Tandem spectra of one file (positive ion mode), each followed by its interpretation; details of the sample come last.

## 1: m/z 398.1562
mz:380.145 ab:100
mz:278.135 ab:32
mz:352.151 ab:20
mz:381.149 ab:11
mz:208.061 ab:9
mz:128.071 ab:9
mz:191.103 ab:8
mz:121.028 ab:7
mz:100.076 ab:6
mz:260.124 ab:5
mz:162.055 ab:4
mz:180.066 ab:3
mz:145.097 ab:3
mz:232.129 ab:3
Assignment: Likely formula C17H23N3O8 ([M+H]+, ion C17H24N3O8+). Class: Carboxylic acids and derivatives. Estimated probability 0.94. RT 98 s.
Assigned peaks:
100.076 C5H10NO+
121.028 C7H5O2+
128.071 C6H10NO2+
191.103 C7H15N2O4+
208.061 C10H10NO4+ (C7H14N2O4 lost)
260.124 C10H18N3O5+ (C7H6O3 lost)
278.135 C10H20N3O6+ (C7H4O2 lost)
352.151 C16H22N3O6+ (CH2O2 lost)
380.145 C17H22N3O7+ (H2O lost)

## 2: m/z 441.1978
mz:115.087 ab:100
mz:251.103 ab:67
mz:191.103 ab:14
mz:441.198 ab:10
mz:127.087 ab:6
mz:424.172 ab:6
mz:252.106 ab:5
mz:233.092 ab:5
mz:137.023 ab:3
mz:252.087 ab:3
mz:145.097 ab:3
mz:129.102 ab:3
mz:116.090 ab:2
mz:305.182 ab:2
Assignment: Likely formula C19H28N4O8 ([M+H]+, ion C19H29N4O8+). Class: Carboxylic acids and derivatives. Estimated probability 1.00. RT 90 s.
Assigned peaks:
115.087 C5H11N2O+
127.087 C6H11N2O+
191.103 C7H15N2O4+
233.092 C12H13N2O3+
251.103 C12H15N2O4+ (C7H14N2O4 lost)
424.172 C19H26N3O8+ (NH3 lost)
441.198 C19H29N4O8+ precursor
Candidates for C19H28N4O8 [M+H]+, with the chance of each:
CC(=O)N(O)CCCC(NC(=O)C(CCCN)NC(=O)c1cccc(O)c1O)C(=O)O (in silico), p=0.12
other, p=0.88

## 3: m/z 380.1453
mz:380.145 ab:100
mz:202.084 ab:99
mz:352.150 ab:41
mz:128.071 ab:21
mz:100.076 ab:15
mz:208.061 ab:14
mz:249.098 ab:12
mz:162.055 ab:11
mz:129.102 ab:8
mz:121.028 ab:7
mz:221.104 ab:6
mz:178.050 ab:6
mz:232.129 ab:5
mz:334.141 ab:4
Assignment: Ion formula probably C17H22N3O7+. Estimated probability 0.83. RT 100 s.
Assigned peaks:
100.076 C5H10NO+
121.028 C7H5O2+
128.071 C6H10NO2+
162.055 C9H8NO2+
178.050 C9H8NO3+
208.061 C10H10NO4+ (C7H12N2O3 lost)
232.129 C9H18N3O4+ (C8H4O3 lost)
249.098 C10H17O7+ (C7H5N3 lost)
334.141 C16H20N3O5+ (CH2O2 lost)
352.150 C16H22N3O6+ (CO lost)
380.145 C17H22N3O7+ precursor

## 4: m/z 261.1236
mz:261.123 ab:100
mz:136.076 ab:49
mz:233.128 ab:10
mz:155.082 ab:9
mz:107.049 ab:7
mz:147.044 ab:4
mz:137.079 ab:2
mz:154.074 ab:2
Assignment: [M+H]+ of C14H16N2O3. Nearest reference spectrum cyclo(tyrosyl-prolyl), O=C1NC(Cc2ccc(O)cc2)C(=O)N2CCCC12; the fit is partial, so an isomer is as likely. Class: Carboxylic acids and derivatives. RT 94 s.
Assigned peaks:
107.049 C7H7O+ (C7H10N2O2 lost)
136.076 C8H10NO+ (C6H7NO2 lost)
147.044 C9H7O2+ (C5H10N2O lost)
155.082 C7H11N2O2+ (C7H6O lost)
233.128 C13H17N2O2+ (CO lost)
261.123 C14H17N2O3+ precursor

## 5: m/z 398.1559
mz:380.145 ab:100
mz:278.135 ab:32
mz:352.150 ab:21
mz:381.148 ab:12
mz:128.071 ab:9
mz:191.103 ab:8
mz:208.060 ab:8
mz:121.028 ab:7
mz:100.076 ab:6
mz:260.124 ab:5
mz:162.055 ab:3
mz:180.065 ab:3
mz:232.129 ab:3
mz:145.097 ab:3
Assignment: Likely formula C17H23N3O8 ([M+H]+, ion C17H24N3O8+). Class: Carboxylic acids and derivatives. Estimated probability 0.94. RT 103 s.
Assigned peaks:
100.076 C5H10NO+
121.028 C7H5O2+
128.071 C6H10NO2+
191.103 C7H15N2O4+
208.060 C10H10NO4+ (C7H14N2O4 lost)
260.124 C10H18N3O5+ (C7H6O3 lost)
278.135 C10H20N3O6+ (C7H4O2 lost)
352.150 C16H22N3O6+ (CH2O2 lost)
380.145 C17H22N3O7+ (H2O lost)

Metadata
Species: Streptomyces sp.
Mass spectrometer: Q Exactive
Preparation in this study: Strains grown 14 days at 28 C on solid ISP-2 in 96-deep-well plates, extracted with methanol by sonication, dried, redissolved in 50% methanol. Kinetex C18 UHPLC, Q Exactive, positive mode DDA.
Medium: ISP-2 agar
Extract: methanol
Material: culture extract
Time: 14 days
Method: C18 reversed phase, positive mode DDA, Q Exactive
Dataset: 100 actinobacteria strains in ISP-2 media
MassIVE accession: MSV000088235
